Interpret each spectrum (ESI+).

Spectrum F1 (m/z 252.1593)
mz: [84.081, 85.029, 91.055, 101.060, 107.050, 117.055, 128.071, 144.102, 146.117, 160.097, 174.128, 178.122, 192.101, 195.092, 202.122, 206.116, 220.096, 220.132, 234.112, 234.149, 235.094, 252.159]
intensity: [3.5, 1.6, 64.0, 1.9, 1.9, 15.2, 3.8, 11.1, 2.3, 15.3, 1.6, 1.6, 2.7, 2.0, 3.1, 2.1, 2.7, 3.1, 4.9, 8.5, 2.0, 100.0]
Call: Ion C14H22NO3+, likely [M+H]+ of C14H21NO3; structure open. (p = 0.84). Retention time: 3.2 min.
Fragment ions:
252.159: C14H22NO3+ precursor
234.149: C14H20NO2+
202.122: C13H16NO+
160.097: C7H14NO3+
144.102: C7H14NO2+
128.071: C6H10NO2+
117.055: C5H9O3+
91.055: C7H7+
84.081: C5H10N+

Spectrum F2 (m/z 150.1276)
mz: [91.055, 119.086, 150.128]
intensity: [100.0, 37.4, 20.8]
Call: The ion is C10H16N+. (p = 1.00). Retention time: 3.2 min.
Fragment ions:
150.128: C10H16N+ precursor
119.086: C9H11+
91.055: C7H7+

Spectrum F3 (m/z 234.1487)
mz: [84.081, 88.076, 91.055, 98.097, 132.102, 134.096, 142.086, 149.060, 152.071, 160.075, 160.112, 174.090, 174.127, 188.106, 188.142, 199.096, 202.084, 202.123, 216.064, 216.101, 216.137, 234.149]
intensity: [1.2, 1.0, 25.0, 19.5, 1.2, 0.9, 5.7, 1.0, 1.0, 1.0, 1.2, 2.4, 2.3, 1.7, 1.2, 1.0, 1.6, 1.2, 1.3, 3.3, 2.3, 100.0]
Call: The ion is C14H20NO2+. (p = 1.00). Retention time: 3.3 min.
Fragment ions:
234.149: C14H20NO2+ precursor
202.123: C13H16NO+
174.127: C12H16N+
160.112: C11H14N+
160.075: C10H10NO+
152.071: C8H10NO2+
142.086: C7H12NO2+
132.102: C6H14NO2+
98.097: C6H12N+
91.055: C7H7+
88.076: C4H10NO+
84.081: C5H10N+

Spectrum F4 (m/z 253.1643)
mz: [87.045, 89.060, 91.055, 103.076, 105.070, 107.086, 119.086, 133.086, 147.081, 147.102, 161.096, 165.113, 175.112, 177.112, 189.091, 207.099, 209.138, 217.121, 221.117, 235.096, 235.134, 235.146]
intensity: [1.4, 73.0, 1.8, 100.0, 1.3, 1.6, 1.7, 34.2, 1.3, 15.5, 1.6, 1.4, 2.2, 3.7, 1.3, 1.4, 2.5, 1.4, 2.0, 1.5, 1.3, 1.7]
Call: The ion is C11H25O6+. Likely class: Organooxygen compounds. (p = 1.00). Retention time: 3.4 min.
Fragment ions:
147.102: C7H15O3+
103.076: C5H11O2+
89.060: C4H9O2+

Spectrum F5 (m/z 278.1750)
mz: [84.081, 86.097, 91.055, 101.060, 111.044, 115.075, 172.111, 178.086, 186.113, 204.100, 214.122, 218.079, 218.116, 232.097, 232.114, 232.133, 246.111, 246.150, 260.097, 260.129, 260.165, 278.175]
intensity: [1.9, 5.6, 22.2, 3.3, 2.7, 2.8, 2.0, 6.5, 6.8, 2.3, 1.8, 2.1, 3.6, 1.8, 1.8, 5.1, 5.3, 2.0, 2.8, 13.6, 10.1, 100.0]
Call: The ion is C16H24NO3+. (p = 0.99). Retention time: 3.5 min.
Fragment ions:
278.175: C16H24NO3+ precursor
260.165: C16H22NO2+
246.150: C15H20NO2+
232.133: C14H18NO2+
214.122: C14H16NO+
186.113: C9H16NO3+
178.086: C10H12NO2+
115.075: C6H11O2+
111.044: C6H7O2+
101.060: C5H9O2+
91.055: C7H7+
86.097: C5H12N+
84.081: C5H10N+

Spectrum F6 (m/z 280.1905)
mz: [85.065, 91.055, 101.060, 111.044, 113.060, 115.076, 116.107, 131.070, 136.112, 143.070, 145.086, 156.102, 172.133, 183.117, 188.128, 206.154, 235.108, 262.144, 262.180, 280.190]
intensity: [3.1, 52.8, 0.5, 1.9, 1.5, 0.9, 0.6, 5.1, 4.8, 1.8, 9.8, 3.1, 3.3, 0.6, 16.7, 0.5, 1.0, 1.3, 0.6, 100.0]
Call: The ion is C16H26NO3+. Likely class: Benzene and substituted derivatives. (p = 0.99). Retention time: 3.5 min.
Fragment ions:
280.190: C16H26NO3+ precursor
188.128: C9H18NO3+
172.133: C9H18NO2+
156.102: C8H14NO2+
136.112: C9H14N+
131.070: C6H11O3+
91.055: C7H7+
85.065: C5H9O+

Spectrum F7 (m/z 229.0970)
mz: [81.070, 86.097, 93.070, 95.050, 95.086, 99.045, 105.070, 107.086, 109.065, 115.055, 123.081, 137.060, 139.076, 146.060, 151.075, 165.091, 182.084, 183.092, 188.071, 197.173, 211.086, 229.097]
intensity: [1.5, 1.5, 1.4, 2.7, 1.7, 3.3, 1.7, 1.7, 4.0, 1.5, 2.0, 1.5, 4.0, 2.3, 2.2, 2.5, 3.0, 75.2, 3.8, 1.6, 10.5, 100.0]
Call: Ion C13H13N2O2+, likely [M+H]+ of C13H12N2O2; structure open. (p = 0.89). Retention time: 3.6 min.
Fragment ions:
229.097: C13H13N2O2+ precursor
211.086: C13H11N2O+
188.071: C11H10NO2+
183.092: C12H11N2+
109.065: C7H9O+
99.045: C5H7O2+

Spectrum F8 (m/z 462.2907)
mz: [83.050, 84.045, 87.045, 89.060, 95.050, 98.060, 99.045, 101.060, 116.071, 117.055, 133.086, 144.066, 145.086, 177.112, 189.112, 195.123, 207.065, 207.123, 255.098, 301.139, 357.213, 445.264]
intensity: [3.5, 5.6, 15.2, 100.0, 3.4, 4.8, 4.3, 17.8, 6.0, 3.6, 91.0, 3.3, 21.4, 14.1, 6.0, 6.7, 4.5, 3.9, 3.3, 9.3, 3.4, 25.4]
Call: Ion C19H44NO11+, likely [M+NH4]+ of C19H40O11; structure open. (p = 0.97). Retention time: 3.7 min.
Fragment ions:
445.264: C19H41O11+
207.065: C11H11O4+
195.123: C8H19O5+
189.112: C9H17O4+
177.112: C8H17O4+
101.060: C5H9O2+
99.045: C5H7O2+
89.060: C4H9O2+
87.045: C4H7O2+

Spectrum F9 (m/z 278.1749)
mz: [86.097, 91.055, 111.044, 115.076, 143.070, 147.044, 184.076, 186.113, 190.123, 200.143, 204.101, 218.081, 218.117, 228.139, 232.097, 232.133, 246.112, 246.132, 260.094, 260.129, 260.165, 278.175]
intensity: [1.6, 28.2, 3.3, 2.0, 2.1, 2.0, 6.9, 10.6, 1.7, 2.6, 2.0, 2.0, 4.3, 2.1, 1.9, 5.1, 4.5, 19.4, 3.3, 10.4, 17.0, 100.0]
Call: The ion is C16H24NO3+. (p = 0.99). Retention time: 3.8 min.
Fragment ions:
278.175: C16H24NO3+ precursor
260.165: C16H22NO2+
232.133: C14H18NO2+
228.139: C15H18NO+
200.143: C14H18N+
190.123: C12H16NO+
186.113: C9H16NO3+
147.044: C9H7O2+
143.070: C7H11O3+
115.076: C6H11O2+
111.044: C6H7O2+
91.055: C7H7+
86.097: C5H12N+

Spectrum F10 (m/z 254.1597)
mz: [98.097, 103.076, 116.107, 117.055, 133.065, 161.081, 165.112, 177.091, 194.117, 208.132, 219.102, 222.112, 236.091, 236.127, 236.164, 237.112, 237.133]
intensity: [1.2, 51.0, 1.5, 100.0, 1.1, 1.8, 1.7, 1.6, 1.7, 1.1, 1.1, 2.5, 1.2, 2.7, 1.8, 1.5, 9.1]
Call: The ion is C10H24NO6+. Likely class: Carboxylic acids and derivatives. (p = 1.00). Retention time: 4.0 min.
Fragment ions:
237.133: C10H21O6+
117.055: C5H9O3+
103.076: C5H11O2+

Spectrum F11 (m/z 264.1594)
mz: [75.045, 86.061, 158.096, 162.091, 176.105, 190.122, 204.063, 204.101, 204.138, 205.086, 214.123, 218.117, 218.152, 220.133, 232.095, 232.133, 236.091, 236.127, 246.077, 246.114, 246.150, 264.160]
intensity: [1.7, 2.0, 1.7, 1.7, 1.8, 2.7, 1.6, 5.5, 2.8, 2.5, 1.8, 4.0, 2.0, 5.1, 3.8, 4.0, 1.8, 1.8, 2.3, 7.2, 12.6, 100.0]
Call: The ion is C15H22NO3+. (p = 0.99). Retention time: 4.0 min.
Fragment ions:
264.160: C15H22NO3+ precursor
246.150: C15H20NO2+
236.127: C13H18NO3+
232.133: C14H18NO2+
220.133: C13H18NO2+
218.117: C13H16NO2+
214.123: C14H16NO+
205.086: C12H13O3+
204.138: C13H18NO+
190.122: C12H16NO+
162.091: C10H12NO+
158.096: C11H12N+
86.061: C4H8NO+
75.045: C3H7O2+

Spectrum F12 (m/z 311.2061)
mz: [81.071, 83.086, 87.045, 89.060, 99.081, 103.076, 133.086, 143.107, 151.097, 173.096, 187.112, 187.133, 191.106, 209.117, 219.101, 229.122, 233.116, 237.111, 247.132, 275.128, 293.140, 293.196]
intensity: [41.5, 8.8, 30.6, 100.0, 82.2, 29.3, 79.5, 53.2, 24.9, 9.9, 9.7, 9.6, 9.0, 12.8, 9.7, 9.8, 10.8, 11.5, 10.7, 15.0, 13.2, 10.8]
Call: Ion C14H31O7+, likely [M+H]+ of C14H30O7; structure open. (p = 0.97). Retention time: 4.1 min.
Fragment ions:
293.196: C14H29O6+
209.117: C12H17O3+
151.097: C6H15O4+
143.107: C8H15O2+
103.076: C5H11O2+
99.081: C6H11O+
89.060: C4H9O2+
87.045: C4H7O2+
83.086: C6H11+
81.071: C6H9+

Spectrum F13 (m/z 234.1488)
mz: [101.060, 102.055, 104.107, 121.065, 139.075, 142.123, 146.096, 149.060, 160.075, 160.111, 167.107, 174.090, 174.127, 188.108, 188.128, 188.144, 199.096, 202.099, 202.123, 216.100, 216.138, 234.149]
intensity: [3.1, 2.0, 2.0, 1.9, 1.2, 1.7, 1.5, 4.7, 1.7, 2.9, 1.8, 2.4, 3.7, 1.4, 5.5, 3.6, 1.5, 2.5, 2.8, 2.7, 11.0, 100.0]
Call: The ion is C14H20NO2+. (p = 0.99). Retention time: 4.1 min.
Fragment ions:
234.149: C14H20NO2+ precursor
216.138: C14H18NO+
202.123: C13H16NO+
202.099: C13H14O2+•
188.144: C13H18N+
188.108: C12H14NO+
174.127: C12H16N+
167.107: C10H15O2+
160.111: C11H14N+
160.075: C10H10NO+
149.060: C9H9O2+
146.096: C10H12N+
142.123: C8H16NO+
139.075: C8H11O2+
121.065: C8H9O+
104.107: C5H14NO+
102.055: C4H8NO2+
101.060: C5H9O2+

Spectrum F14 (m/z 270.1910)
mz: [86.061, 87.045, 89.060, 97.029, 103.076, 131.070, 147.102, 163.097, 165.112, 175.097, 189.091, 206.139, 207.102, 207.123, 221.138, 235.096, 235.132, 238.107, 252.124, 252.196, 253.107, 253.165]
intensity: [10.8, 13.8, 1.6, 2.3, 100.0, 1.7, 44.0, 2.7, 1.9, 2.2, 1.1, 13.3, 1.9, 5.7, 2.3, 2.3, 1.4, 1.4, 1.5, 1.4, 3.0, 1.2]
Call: Ion C11H28NO6+, likely [M+NH4]+ of C11H24O6; structure open. Likely class: Organooxygen compounds. (p = 0.97). Retention time: 4.1 min.
Structure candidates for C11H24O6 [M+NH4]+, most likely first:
1,1-dimethoxy-2-[2-[2-(2-methoxyethoxy)ethoxy]ethoxy]ethane, COCCOCCOCCOCC(OC)OC: 33%
2,5,8,11,14-Pentaoxahexadecan-16-ol, COCCOCCOCCOCCOCCO: 31%
something else: 36%
Fragment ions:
207.123: C9H19O5+
206.139: C9H20NO4+
147.102: C7H15O3+
103.076: C5H11O2+
87.045: C4H7O2+

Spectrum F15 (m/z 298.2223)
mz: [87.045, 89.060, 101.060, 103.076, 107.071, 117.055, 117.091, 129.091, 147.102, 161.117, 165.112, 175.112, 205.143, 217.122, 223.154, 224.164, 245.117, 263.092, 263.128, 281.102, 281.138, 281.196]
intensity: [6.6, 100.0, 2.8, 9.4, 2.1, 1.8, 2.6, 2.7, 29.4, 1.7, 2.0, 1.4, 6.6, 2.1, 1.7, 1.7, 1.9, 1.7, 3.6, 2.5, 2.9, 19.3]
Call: Ion C13H32NO6+, likely [M+NH4]+ of C13H28O6; structure open. Likely class: Organooxygen compounds. (p = 0.95). Retention time: 4.1 min.
Structure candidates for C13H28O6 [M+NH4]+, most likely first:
OCCCOCCCOCCCOCCOCCO (in silico): 9%
OCCCOCC(COCCCO)COCCCO: 3%
COCCOCCCOCCOCCOCCOC (in silico): 3%
OCCCOCCCOCCOCCOCCCO (in silico): 3%
something else: 82%
Fragment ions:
281.196: C13H29O6+
205.143: C10H21O4+
147.102: C7H15O3+
103.076: C5H11O2+
89.060: C4H9O2+
87.045: C4H7O2+

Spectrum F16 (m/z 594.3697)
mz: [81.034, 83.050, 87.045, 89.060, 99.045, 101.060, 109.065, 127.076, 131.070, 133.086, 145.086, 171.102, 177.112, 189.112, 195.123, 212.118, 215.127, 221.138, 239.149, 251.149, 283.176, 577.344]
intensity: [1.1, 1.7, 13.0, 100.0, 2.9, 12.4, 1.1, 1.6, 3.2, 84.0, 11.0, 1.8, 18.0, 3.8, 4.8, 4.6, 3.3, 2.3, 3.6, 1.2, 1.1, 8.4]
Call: Ion C25H56NO14+, likely [M+NH4]+ of C25H52O14; structure open. Likely class: Glycerolipids. (p = 0.97). Retention time: 4.2 min.
Structure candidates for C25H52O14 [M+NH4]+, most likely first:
OCCOCCOCCOCCOCCOCCOCC(O)COCCOCCOCCOCCOCCO (in silico): 7%
OCCOCCOCCOCCOCCOCCOCCOCCOCCOCCOCCOCC(O)CO (in silico): 5%
COC(O)COCCOCCOCCOCCOCCOCCOCCOCCOCCOCCOCCO: 4%
OCCOCCOCCOCCOCCOCCOCCOCC(O)COCCOCCOCCOCCO (in silico): 3%
something else: 81%
Fragment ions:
577.344: C25H53O14+
195.123: C8H19O5+
177.112: C8H17O4+
101.060: C5H9O2+
89.060: C4H9O2+
87.045: C4H7O2+

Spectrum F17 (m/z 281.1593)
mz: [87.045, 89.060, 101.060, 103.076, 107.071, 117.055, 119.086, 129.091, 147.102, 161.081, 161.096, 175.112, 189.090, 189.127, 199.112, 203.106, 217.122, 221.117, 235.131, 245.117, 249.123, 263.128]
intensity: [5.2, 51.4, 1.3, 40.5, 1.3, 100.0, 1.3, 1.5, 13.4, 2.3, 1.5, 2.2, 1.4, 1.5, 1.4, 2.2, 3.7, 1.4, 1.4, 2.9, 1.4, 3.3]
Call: Ion C12H25O7+, likely [M+H]+ of C12H24O7; structure open. (p = 0.99). Retention time: 4.2 min.
Structure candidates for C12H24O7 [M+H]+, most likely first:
COCCOCCOCCOCCOCC(=O)OC: 47%
COCCOCCOCCOCCOC(=O)COC: 4%
something else: 49%
Fragment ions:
147.102: C7H15O3+
117.055: C5H9O3+
103.076: C5H11O2+
89.060: C4H9O2+
87.045: C4H7O2+

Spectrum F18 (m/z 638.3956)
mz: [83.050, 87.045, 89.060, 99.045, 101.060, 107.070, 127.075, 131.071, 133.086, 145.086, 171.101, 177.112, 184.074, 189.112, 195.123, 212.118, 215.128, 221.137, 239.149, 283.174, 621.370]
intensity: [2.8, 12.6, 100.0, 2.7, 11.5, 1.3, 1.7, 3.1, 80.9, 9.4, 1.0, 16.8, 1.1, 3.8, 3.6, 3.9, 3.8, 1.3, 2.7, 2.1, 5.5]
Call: Ion C27H60NO15+, likely [M+NH4]+ of C27H56O15; structure open. (p = 0.96). Retention time: 4.3 min.
Structure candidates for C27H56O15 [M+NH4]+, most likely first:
OCCOCCOCCOCCOCCOCCOCCOCCOCCOCCOCCOCOCCOCCO: 11%
OCCOCCOCCOCCOCCOCCOCC(O)COCCOCCOCCOCCOCCOCCO (in silico): 10%
something else: 79%
Fragment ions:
621.370: C27H57O15+
177.112: C8H17O4+
101.060: C5H9O2+
89.060: C4H9O2+
87.045: C4H7O2+

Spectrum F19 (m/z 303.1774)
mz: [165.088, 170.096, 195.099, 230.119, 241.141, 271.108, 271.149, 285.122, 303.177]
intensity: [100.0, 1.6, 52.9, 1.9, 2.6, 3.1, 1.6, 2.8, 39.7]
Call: C11H23N6O4, [M]+, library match (level 2). SMILES COCN(COC)c1nc(N)nc(N(COC)COC)[nH+]1. Compound class: Organoheterocyclic compounds. Retention time: 4.4 min.
Fragment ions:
303.177: C11H23N6O4+ precursor
241.141: C9H17N6O2+
165.088: C6H9N6+

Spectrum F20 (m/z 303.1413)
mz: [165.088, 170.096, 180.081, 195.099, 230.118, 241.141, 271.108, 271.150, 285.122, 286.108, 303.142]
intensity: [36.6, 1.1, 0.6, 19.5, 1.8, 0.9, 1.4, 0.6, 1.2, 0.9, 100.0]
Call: Ion C12H24NaO7+, likely [M+Na]+ of C12H24O7; structure open. Another ion of the same compound would help confirm this. (p = 0.93). Retention time: 4.4 min.
Fragment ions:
303.142: C12H24NaO7+ precursor
195.099: C9H16NaO3+
165.088: C8H14NaO2+

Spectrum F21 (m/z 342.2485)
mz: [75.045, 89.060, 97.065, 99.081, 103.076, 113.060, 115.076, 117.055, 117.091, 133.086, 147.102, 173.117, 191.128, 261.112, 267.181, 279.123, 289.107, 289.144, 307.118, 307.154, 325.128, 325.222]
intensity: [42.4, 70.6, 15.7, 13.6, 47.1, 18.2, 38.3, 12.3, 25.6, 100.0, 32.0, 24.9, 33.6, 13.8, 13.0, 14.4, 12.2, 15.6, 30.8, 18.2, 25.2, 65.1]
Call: Ion C15H36NO7+, likely [M+NH4]+ of C15H32O7; structure open. (p = 0.98). Retention time: 4.4 min.
Fragment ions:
325.222: C15H33O7+
267.181: C12H27O6+
173.117: C9H17O3+
147.102: C7H15O3+
117.091: C6H13O2+
117.055: C5H9O3+
115.076: C6H11O2+
113.060: C6H9O2+
103.076: C5H11O2+
99.081: C6H11O+
97.065: C6H9O+
89.060: C4H9O2+
75.045: C3H7O2+

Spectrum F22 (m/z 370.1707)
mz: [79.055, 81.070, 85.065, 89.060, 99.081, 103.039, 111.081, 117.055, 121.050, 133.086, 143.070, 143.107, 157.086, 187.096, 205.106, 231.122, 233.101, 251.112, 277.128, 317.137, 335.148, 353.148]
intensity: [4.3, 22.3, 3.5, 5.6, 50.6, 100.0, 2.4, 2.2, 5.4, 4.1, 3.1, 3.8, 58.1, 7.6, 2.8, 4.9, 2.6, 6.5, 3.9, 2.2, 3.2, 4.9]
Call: Ion C14H28NO10+, likely [M+NH4]+ of C14H24O10; structure open. Likely class: Carboxylic acids and derivatives. (p = 0.95). Retention time: 4.5 min.
Fragment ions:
251.112: C10H19O7+
231.122: C11H19O5+
187.096: C9H15O4+
157.086: C8H13O3+
121.050: C4H9O4+
103.039: C4H7O3+
99.081: C6H11O+
89.060: C4H9O2+
81.070: C6H9+
79.055: C6H7+

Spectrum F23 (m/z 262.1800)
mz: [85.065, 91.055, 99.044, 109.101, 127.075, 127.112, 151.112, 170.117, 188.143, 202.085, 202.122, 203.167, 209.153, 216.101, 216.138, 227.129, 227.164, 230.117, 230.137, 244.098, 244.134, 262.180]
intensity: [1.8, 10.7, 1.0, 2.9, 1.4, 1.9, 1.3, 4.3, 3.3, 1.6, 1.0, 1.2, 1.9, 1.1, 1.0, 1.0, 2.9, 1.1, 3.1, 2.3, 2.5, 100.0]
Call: Ion C16H24NO2+, likely [M+H]+ of C16H23NO2; structure open. (p = 0.91). Retention time: 4.7 min.
Structure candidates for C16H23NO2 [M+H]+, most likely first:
Ethoheptazine, CCOC(=O)C1(c2ccccc2)CCCN(C)CC1: 31%
something else: 69%
Fragment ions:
262.180: C16H24NO2+ precursor
216.138: C14H18NO+
209.153: C13H21O2+
203.167: C14H21N+•
202.122: C13H16NO+
188.143: C13H18N+
170.117: C9H16NO2+
151.112: C10H15O+
127.112: C8H15O+
127.075: C7H11O2+
109.101: C8H13+
99.044: C5H7O2+
91.055: C7H7+
85.065: C5H9O+

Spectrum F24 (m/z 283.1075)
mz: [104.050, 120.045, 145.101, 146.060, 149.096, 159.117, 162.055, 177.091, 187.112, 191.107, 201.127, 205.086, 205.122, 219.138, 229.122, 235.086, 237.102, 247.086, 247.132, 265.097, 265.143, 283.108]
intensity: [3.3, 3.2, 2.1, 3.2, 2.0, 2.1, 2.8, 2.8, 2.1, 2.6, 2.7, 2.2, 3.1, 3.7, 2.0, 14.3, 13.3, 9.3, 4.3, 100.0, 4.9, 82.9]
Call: Ion C16H15N2O3+, likely [M+H]+ of C16H14N2O3; structure open. (p = 0.89). Retention time: 4.7 min.
Fragment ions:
283.108: C16H15N2O3+ precursor
265.097: C16H13N2O2+
247.086: C16H11N2O+
237.102: C15H13N2O+
235.086: C15H11N2O+

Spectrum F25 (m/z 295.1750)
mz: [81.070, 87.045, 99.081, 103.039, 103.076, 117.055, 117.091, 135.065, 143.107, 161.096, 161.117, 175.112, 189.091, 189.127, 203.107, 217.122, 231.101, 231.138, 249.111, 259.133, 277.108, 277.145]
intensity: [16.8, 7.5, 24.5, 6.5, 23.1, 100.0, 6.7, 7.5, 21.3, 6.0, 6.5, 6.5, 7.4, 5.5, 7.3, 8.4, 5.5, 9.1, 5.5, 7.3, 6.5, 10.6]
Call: Ion C13H27O7+, likely [M+H]+ of C13H26O7; structure open. (p = 0.90). Retention time: 4.7 min.
Fragment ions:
175.112: C12H15O+
161.117: C8H17O3+
161.096: C11H13O+
143.107: C8H15O2+
117.091: C6H13O2+
117.055: C5H9O3+
103.076: C5H11O2+
103.039: C4H7O3+
99.081: C6H11O+
87.045: C4H7O2+
81.070: C6H9+

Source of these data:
Source given for the study: environmental samples
Mass spectrometer: Q Exactive
Study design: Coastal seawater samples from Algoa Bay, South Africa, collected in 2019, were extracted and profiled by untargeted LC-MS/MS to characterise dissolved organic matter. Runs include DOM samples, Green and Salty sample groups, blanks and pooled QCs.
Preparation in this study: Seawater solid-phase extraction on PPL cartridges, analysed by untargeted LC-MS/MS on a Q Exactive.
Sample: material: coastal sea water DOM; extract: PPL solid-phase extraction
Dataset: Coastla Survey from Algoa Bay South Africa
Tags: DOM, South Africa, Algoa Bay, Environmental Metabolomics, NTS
